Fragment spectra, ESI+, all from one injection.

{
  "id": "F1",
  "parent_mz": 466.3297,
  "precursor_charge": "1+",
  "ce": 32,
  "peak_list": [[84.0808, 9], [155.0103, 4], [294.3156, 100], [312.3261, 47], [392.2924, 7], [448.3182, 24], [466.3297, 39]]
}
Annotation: Ion C23H49NO6P+, likely [M+H]+ of C23H48NO6P; structure open. Likely class: Glycerophospholipids. Eluted at 995 s.
Peak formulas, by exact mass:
- 84.0808 C5H10N+
- 155.0103 C3H8O5P+
- 294.3156 C20H40N+
- 312.3261 C20H42NO+
- 392.2924 C20H43NO4P+ loss of C3H6O2
- 448.3182 C23H47NO5P+ loss of H2O
- 466.3297 C23H49NO6P+ precursor

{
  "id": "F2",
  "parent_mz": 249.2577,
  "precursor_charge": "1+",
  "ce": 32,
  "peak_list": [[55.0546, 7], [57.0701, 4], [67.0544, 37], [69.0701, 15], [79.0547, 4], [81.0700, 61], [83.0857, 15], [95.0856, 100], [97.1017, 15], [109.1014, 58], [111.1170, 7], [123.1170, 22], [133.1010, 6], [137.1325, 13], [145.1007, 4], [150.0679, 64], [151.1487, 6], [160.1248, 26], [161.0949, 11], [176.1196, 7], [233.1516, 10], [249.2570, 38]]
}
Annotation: The ion is C18H33+. Eluted at 996 s.
Peak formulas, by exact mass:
- 55.0546 C4H7+
- 57.0701 C4H9+
- 67.0544 C5H7+
- 69.0701 C5H9+
- 79.0547 C6H7+
- 81.0700 C6H9+
- 83.0857 C6H11+
- 95.0856 C7H11+
- 97.1017 C7H13+
- 109.1014 C8H13+
- 111.1170 C8H15+
- 123.1170 C9H15+
- 137.1325 C10H17+
- 151.1487 C11H19+ loss of C7H14
- 249.2570 C18H33+ precursor

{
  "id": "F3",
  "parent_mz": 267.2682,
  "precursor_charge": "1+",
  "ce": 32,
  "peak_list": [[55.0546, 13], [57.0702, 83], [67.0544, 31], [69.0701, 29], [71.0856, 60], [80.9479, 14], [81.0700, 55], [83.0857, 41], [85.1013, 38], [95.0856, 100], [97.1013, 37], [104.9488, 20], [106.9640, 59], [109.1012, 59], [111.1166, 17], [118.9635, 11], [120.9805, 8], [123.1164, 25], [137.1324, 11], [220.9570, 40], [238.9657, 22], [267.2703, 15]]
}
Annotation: The ion is C18H35O+. Eluted at 997 s.
Peak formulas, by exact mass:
- 55.0546 C4H7+
- 57.0702 C4H9+
- 67.0544 C5H7+
- 69.0701 C5H9+
- 71.0856 C5H11+
- 81.0700 C6H9+
- 83.0857 C6H11+
- 85.1013 C6H13+
- 95.0856 C7H11+
- 97.1013 C7H13+
- 109.1012 C8H13+
- 111.1166 C8H15+
- 123.1164 C9H15+
- 137.1324 C10H17+
- 267.2703 C18H35O+ precursor

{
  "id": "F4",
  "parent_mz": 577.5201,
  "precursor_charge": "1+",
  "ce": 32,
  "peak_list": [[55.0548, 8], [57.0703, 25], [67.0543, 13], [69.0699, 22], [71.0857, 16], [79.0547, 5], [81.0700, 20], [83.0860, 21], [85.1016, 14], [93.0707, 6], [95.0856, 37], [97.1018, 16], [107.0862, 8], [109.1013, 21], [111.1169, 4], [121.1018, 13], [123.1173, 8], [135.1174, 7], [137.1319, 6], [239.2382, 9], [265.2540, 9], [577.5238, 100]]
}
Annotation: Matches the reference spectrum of DG 34:1: C37H70O5, ion [M+H-H2O]+. Eluted at 994 s.
Peak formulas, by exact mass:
- 55.0548 C4H7+
- 57.0703 C4H9+
- 67.0543 C5H7+
- 69.0699 C5H9+
- 71.0857 C5H11+
- 79.0547 C6H7+
- 81.0700 C6H9+
- 83.0860 C6H11+
- 85.1016 C6H13+
- 93.0707 C7H9+
- 95.0856 C7H11+
- 97.1018 C7H13+
- 107.0862 C8H11+
- 109.1013 C8H13+
- 111.1169 C8H15+
- 121.1018 C9H13+
- 123.1173 C9H15+
- 135.1174 C10H15+
- 137.1319 C10H17+
- 239.2382 C16H31O+
- 577.5238 C37H69O4+ precursor

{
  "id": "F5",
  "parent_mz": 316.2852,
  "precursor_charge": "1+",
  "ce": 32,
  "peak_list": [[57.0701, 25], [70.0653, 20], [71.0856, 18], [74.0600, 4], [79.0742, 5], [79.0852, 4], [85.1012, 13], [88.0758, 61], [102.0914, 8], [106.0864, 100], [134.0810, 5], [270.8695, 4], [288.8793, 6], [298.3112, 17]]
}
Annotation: The ion is C18H38NO3+. Eluted at 1017 s.
Ranked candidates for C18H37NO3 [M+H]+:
- N,N-bis(2-hydroxyethyl)tetradecanamide, CCCCCCCCCCCCCC(=O)N(CCO)CCO 0.25
- not listed 0.75
Peak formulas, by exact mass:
- 57.0701 C4H9+
- 70.0653 C4H8N+
- 71.0856 C5H11+
- 85.1012 C6H13+
- 88.0758 C4H10NO+
- 102.0914 C5H12NO+
- 106.0864 C4H12NO2+
- 134.0810 C5H12NO3+

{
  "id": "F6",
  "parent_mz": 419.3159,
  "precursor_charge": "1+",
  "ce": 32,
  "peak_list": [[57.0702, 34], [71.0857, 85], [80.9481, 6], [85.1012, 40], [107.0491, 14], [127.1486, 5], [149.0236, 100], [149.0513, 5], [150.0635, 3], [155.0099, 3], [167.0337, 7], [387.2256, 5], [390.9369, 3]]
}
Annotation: Level 4: C26H43O4+. Eluted at 1027 s.
Peak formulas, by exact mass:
- 57.0702 C4H9+
- 71.0857 C5H11+
- 85.1012 C6H13+
- 107.0491 C7H7O+
- 127.1486 C9H19+
- 149.0236 C8H5O3+
- 167.0337 C8H7O4+

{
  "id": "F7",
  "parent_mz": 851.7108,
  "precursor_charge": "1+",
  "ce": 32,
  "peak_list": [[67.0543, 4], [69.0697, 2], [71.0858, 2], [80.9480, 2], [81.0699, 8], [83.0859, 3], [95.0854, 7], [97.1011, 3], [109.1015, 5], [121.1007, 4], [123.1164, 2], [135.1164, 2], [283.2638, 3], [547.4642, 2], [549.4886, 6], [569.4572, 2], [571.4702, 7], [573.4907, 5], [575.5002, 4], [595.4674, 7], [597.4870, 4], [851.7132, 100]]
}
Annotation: Ion C53H96NaO6+, likely [M+Na]+ of C53H96O6; structure open. Eluted at 1006 s.
Peak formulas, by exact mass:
- 67.0543 C5H7+
- 69.0697 C5H9+
- 71.0858 C5H11+
- 81.0699 C6H9+
- 83.0859 C6H11+
- 95.0854 C7H11+
- 97.1011 C7H13+
- 109.1015 C8H13+
- 121.1007 C9H13+
- 123.1164 C9H15+
- 135.1164 C10H15+
- 283.2638 C18H35O2+
- 549.4886 C35H65O4+
- 569.4572 C37H61O4+
- 571.4702 C35H64NaO4+
- 575.5002 C35H68NaO4+
- 851.7132 C53H96NaO6+ precursor

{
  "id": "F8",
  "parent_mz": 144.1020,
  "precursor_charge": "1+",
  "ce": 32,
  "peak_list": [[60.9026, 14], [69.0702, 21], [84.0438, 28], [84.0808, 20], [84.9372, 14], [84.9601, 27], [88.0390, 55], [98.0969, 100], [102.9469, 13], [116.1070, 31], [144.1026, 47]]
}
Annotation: The ion is C7H14NO2+. Likely class: Carboxylic acids and derivatives. Eluted at 1003 s.
Peak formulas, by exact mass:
- 69.0702 C5H9+ loss of C2H5NO2
- 84.0438 C4H6NO+ loss of C3H8O
- 84.0808 C5H10N+ loss of C2H4O2
- 88.0390 C3H6NO2+ loss of C4H8
- 98.0969 C6H12N+ loss of CH2O2
- 116.1070 C6H14NO+ loss of CO
- 144.1026 C7H14NO2+ precursor

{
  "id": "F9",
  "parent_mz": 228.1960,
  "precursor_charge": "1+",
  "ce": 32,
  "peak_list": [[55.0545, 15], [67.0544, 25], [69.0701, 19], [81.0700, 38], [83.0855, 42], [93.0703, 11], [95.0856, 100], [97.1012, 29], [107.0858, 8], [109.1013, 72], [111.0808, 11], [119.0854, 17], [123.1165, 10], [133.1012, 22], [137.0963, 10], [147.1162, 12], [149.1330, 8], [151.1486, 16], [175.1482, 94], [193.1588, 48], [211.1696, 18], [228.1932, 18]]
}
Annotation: The ion is C13H26NO2+. Eluted at 994 s.
Peak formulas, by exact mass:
- 55.0545 C4H7+
- 67.0544 C5H7+
- 69.0701 C5H9+
- 81.0700 C6H9+
- 83.0855 C6H11+
- 93.0703 C7H9+
- 95.0856 C7H11+
- 97.1012 C7H13+
- 107.0858 C8H11+
- 109.1013 C8H13+
- 111.0808 C7H11O+
- 119.0854 C9H11+
- 123.1165 C9H15+
- 133.1012 C10H13+ loss of C3H13NO2
- 147.1162 C11H15+ loss of C2H11NO2
- 149.1330 C11H17+ loss of C2H9NO2
- 151.1486 C11H19+ loss of C2H7NO2
- 175.1482 C13H19+ loss of 2 H2O + NH3
- 193.1588 C13H21O+ loss of H2O + NH3
- 211.1696 C13H23O2+ loss of NH3

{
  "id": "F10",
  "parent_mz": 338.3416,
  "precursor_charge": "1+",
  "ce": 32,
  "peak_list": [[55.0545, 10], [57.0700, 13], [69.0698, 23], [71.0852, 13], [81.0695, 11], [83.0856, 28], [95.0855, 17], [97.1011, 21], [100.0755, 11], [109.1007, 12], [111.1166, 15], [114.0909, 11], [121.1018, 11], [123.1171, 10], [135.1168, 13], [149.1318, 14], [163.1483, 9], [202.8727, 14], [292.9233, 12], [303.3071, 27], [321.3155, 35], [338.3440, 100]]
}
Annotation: The ion is C22H44NO+. Possibly formed in the source. Eluted at 1028 s.
Peak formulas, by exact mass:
- 55.0545 C4H7+
- 57.0700 C4H9+
- 69.0698 C5H9+
- 71.0852 C5H11+
- 81.0695 C6H9+
- 83.0856 C6H11+
- 95.0855 C7H11+
- 97.1011 C7H13+
- 100.0755 C5H10NO+
- 109.1007 C8H13+
- 111.1166 C8H15+
- 114.0909 C6H12NO+
- 121.1018 C9H13+
- 123.1171 C9H15+
- 135.1168 C10H15+
- 149.1318 C11H17+
- 163.1483 C12H19+
- 321.3155 C22H41O+ loss of NH3
- 338.3440 C22H44NO+ precursor

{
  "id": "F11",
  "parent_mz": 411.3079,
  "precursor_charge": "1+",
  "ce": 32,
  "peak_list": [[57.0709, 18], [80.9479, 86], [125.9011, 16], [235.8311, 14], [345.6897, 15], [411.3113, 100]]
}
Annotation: Unassigned. Eluted at 1008 s.

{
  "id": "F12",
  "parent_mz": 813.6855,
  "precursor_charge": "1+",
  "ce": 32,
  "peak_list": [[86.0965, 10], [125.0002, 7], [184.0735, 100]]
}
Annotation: Lipid: SM 42:2;O2 (C47H93N2O6P, [M+H]+). Eluted at 997 s.
Peak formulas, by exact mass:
- 86.0965 C5H12N+
- 125.0002 C2H6O4P+
- 184.0735 C5H15NO4P+

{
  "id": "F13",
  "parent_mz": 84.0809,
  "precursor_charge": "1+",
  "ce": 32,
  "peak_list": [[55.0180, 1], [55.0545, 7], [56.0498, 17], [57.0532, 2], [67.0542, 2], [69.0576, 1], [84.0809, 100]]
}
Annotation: The ion is C5H10N+. Eluted at 1018 s.
Ranked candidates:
- Prolinol, OCC1CCCN1 as [M+H-H2O]+ 0.07
- piperidin-3-ol, OC1CCCNC1 as [M+H-H2O]+ 0.07
- Tetrahydropyridine, C1=CNCCC1 as [M+H]+ 0.05
- not listed 0.81
Peak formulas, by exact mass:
- 55.0545 C4H7+ loss of CH3N
- 56.0498 C3H6N+ loss of C2H4
- 67.0542 C5H7+ loss of NH3
- 84.0809 C5H10N+ precursor

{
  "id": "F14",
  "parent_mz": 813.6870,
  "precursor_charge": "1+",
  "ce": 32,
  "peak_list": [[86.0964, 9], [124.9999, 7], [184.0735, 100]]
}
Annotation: [M+H]+ of SM 42:2;O2, C47H93N2O6P. Eluted at 1020 s.
Peak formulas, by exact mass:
- 86.0964 C5H12N+
- 124.9999 C2H6O4P+
- 184.0735 C5H15NO4P+

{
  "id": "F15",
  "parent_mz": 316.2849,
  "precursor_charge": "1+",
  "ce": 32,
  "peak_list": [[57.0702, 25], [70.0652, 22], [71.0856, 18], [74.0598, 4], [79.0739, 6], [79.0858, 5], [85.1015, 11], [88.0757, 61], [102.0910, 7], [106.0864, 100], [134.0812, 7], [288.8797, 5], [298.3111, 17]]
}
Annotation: The ion is C18H38NO3+. Eluted at 1013 s.
Ranked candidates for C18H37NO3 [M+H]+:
- N,N-bis(2-hydroxyethyl)tetradecanamide, CCCCCCCCCCCCCC(=O)N(CCO)CCO 0.25
- not listed 0.75
Peak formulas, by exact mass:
- 57.0702 C4H9+
- 70.0652 C4H8N+
- 71.0856 C5H11+
- 74.0598 C3H8NO+
- 85.1015 C6H13+
- 88.0757 C4H10NO+
- 102.0910 C5H12NO+
- 106.0864 C4H12NO2+
- 134.0812 C5H12NO3+

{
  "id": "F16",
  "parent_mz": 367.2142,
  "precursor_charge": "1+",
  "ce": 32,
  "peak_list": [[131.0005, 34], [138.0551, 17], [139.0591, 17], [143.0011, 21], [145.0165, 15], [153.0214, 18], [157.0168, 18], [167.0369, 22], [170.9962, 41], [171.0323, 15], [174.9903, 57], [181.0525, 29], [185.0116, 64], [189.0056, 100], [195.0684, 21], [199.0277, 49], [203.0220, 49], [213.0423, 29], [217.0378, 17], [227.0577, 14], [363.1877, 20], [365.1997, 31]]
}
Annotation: No annotation. Eluted at 1026 s.

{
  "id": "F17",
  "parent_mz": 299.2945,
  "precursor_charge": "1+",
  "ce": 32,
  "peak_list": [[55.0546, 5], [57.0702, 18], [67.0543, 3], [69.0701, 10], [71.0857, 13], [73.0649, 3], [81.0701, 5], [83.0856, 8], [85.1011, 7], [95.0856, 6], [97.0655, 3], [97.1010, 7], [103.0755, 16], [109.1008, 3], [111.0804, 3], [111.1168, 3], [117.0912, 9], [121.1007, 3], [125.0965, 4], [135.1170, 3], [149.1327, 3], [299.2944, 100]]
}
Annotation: Ion C19H39O2+, likely [M+H]+ of C19H38O2; structure open. Eluted at 996 s.
Peak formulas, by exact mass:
- 55.0546 C4H7+
- 57.0702 C4H9+
- 67.0543 C5H7+
- 69.0701 C5H9+
- 71.0857 C5H11+
- 73.0649 C4H9O+
- 81.0701 C6H9+
- 83.0856 C6H11+
- 85.1011 C6H13+
- 95.0856 C7H11+
- 97.0655 C6H9O+
- 97.1010 C7H13+
- 103.0755 C5H11O2+
- 109.1008 C8H13+
- 111.0804 C7H11O+
- 111.1168 C8H15+
- 117.0912 C6H13O2+
- 121.1007 C9H13+
- 125.0965 C8H13O+
- 135.1170 C10H15+
- 149.1327 C11H17+
- 299.2944 C19H39O2+ precursor

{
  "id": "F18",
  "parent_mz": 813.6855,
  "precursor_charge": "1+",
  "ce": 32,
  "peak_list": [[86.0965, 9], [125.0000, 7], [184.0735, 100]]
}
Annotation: Level 3: SM 42:2;O2 | C47H93N2O6P | [M+H]+. Eluted at 1011 s.
Peak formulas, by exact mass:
- 86.0965 C5H12N+
- 125.0000 C2H6O4P+
- 184.0735 C5H15NO4P+

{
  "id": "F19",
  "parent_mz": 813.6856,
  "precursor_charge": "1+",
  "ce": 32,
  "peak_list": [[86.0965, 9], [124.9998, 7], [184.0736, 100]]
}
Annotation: Fragments are those of a sphingomyelin. Mass fits SM 42:2;O2, C47H93N2O6P, as [M+H]+. Eluted at 1007 s.
Peak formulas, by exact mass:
- 86.0965 C5H12N+
- 124.9998 C2H6O4P+
- 184.0736 C5H15NO4P+

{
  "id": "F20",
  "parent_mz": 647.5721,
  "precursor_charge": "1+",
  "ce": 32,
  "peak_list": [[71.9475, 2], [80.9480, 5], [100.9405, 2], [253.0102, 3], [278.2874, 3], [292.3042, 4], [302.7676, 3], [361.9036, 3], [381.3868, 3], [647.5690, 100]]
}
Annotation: Unknown. Eluted at 1006 s.

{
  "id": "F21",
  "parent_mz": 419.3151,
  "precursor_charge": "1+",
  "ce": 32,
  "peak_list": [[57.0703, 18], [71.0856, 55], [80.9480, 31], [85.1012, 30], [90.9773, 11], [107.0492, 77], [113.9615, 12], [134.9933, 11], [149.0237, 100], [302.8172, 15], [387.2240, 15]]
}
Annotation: Ion C26H43O4+, likely [M+H]+ of C26H42O4; structure open. Eluted at 1017 s.
Peak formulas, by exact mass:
- 57.0703 C4H9+
- 71.0856 C5H11+
- 85.1012 C6H13+
- 107.0492 C7H7O+
- 149.0237 C8H5O3+

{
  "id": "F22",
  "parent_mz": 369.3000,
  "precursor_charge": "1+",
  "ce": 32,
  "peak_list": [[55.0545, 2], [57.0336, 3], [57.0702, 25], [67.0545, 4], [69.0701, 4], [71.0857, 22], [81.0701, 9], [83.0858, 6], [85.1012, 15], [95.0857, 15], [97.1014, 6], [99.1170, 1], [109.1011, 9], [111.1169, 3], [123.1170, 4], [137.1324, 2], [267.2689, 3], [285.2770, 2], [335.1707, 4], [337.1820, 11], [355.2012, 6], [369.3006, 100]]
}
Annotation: The ion is C22H41O4+. Eluted at 996 s.
Peak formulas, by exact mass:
- 55.0545 C4H7+
- 57.0336 C3H5O+
- 57.0702 C4H9+
- 67.0545 C5H7+
- 69.0701 C5H9+
- 71.0857 C5H11+
- 81.0701 C6H9+
- 83.0858 C6H11+
- 85.1012 C6H13+
- 95.0857 C7H11+
- 97.1014 C7H13+
- 99.1170 C7H15+
- 109.1011 C8H13+
- 111.1169 C8H15+
- 123.1170 C9H15+
- 137.1324 C10H17+
- 267.2689 C18H35O+
- 369.3006 C22H41O4+ precursor

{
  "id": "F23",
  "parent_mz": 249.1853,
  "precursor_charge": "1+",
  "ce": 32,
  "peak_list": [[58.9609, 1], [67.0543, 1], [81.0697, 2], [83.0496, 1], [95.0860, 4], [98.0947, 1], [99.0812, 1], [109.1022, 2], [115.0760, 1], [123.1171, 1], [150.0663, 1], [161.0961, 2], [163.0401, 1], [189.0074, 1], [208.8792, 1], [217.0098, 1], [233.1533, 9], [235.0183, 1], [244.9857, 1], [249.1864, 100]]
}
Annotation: The ion is C16H25O2+. Eluted at 1017 s.
Peak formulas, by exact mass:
- 67.0543 C5H7+
- 81.0697 C6H9+
- 83.0496 C5H7O+
- 95.0860 C7H11+
- 99.0812 C6H11O+
- 109.1022 C8H13+
- 115.0760 C6H11O2+
- 123.1171 C9H15+
- 161.0961 C11H13O+ loss of C5H12O
- 233.1533 C15H21O2+ loss of CH4
- 249.1864 C16H25O2+ precursor

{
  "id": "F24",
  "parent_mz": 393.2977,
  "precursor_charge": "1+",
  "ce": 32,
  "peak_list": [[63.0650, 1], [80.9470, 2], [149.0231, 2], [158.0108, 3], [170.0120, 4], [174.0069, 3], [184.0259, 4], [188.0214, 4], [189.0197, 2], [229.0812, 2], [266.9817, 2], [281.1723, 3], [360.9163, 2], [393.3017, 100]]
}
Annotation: Unassigned. Eluted at 1025 s.

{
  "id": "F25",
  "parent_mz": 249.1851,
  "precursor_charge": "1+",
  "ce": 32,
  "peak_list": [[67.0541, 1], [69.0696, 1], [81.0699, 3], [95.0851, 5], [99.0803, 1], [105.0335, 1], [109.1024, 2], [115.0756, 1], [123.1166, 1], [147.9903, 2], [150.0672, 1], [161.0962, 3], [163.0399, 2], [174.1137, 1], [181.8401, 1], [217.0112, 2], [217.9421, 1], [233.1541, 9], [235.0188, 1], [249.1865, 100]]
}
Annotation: The ion is C16H25O2+. Eluted at 1011 s.
Peak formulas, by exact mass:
- 67.0541 C5H7+
- 69.0696 C5H9+
- 81.0699 C6H9+
- 95.0851 C7H11+
- 99.0803 C6H11O+
- 105.0335 C7H5O+
- 115.0756 C6H11O2+
- 123.1166 C9H15+
- 150.0672 C9H10O2+•
- 161.0962 C11H13O+ loss of C5H12O
- 233.1541 C15H21O2+ loss of CH4
- 249.1865 C16H25O2+ precursor

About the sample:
Species: Homo sapiens
Mass spectrometer: Thermo Q Exactive HF-X Orbitrap
Material: seminal plasma
Clinical group: low semen quality
Birth outcome: Live birth
This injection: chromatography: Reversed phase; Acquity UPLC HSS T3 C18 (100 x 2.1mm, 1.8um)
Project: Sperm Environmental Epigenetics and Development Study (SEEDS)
